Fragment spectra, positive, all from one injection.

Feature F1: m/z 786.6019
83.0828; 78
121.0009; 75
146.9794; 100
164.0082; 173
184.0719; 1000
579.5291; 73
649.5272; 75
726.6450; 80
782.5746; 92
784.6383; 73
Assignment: Composition C44H85NO8P+; not identified further. Class: Glycerophospholipids. Eluted at 12.2 min.
Assigned peaks: 649.5272: C40H74O4P+

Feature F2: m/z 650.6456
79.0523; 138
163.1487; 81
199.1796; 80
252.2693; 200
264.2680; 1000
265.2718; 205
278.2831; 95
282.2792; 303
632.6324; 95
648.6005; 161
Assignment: Head-group and chain ions give ceramide: Cer 18:1;O2/24:0, C42H83NO3, [M+H]+. Double-bond positions are not determined. Eluted at 10.3 min.
Assigned peaks: 163.1487: C12H19+ | 252.2693: C17H34N+ | 264.2680: C18H34N+ | 278.2831: C19H36N+ | 282.2792: C18H36NO+ | 632.6324: C42H82NO2+

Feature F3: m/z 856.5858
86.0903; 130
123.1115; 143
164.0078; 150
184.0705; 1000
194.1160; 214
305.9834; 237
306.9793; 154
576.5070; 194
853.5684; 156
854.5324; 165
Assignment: Fragments are those of a phosphatidylcholine. Mass fits PC 42:9, C50H82NO8P, as [M+H]+. Only the total of carbons and double bonds is known. Eluted at 9.4 min.
Assigned peaks: 194.1160: C11H16NO2+

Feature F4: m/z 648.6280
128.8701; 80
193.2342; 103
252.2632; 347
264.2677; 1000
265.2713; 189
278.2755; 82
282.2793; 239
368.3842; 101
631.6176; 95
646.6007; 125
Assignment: Head-group and chain ions give ceramide: Cer 18:1;O2/24:1, C42H81NO3, [M+H]+. Double-bond positions are not determined. Eluted at 9.7 min.
Assigned peaks: 264.2677: C18H34N+ | 282.2793: C18H36NO+ | 368.3842: C24H50NO+

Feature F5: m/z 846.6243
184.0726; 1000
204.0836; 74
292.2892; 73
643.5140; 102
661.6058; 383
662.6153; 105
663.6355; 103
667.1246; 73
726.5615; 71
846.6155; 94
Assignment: PS 40:1, C46H88NO10P, [M+H]+; phosphatidylserine by its class-specific fragments. Eluted at 8.4 min.
Assigned peaks: 662.6153: C39H85NO4P+ | 846.6155: C46H89NO10P+ (precursor)

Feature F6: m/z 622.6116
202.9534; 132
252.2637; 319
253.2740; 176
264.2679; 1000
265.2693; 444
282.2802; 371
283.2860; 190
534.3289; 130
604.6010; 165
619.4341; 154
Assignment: [M+H]+ of Cer 18:1;O2/22:0, C40H79NO3 (rule-based lipid annotation). Eluted at 10.5 min.
Assigned peaks: 264.2679: C18H34N+ | 282.2802: C18H36NO+ | 604.6010: C40H78NO2+

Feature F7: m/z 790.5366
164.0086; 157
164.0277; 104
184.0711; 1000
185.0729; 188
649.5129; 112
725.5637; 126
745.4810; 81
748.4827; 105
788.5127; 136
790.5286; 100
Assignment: Tentative composition C45H77NO8P+. Class: Glycerophospholipids. Eluted at 11.5 min.
Assigned peaks: 745.4810: C43H70O8P+ | 748.4827: C42H71NO8P+ | 790.5286: C45H77NO8P+ (precursor)

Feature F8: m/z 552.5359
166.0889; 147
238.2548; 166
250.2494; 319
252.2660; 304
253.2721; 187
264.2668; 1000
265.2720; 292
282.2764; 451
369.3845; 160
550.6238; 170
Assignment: Level 3: Cer 35:1;O2 | C35H69NO3 | [M+H]+. Only the total of carbons and double bonds is known. Eluted at 9.7 min.
Assigned peaks: 252.2660: C17H34N+ | 264.2668: C18H34N+ | 282.2764: C18H36NO+

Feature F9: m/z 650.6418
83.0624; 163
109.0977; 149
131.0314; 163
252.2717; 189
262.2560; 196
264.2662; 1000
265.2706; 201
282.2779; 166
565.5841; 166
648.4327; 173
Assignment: Lipid: Cer 18:1;O2/24:0 (C42H83NO3, [M+H]+). Eluted at 11.0 min.
Assigned peaks: 264.2662: C18H34N+ | 282.2779: C18H36NO+

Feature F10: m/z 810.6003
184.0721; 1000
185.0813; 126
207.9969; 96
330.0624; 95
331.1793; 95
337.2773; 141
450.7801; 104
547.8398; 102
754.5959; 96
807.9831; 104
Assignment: PC 38:4, C46H84NO8P, [M+H]+; phosphatidylcholine by its class-specific fragments. Eluted at 13.4 min.
Assigned peaks: 185.0813: C9H13O4+

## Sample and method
Acquired on: maXis
This injection: run type: blank
Title: 3D WinCF Tubes
Repository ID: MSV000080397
